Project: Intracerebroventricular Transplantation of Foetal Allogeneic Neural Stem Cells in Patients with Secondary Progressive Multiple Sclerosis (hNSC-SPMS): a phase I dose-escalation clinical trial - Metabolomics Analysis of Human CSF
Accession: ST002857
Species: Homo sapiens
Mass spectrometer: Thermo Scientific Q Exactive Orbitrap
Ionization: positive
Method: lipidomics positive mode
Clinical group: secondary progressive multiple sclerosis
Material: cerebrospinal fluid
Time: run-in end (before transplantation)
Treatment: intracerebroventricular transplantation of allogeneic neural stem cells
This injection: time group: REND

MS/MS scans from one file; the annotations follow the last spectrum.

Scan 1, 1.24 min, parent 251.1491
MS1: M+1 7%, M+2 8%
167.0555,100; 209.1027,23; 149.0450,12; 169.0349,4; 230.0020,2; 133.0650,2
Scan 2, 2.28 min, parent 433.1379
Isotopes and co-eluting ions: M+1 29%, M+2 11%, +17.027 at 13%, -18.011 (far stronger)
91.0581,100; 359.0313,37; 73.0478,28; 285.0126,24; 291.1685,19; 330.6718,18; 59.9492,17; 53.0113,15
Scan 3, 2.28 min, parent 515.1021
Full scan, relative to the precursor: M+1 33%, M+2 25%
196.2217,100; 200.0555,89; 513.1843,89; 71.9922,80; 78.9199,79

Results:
1 (251.1491): Unassigned.
2 (433.1379): Not annotated.
3 (515.1021): Unassigned.
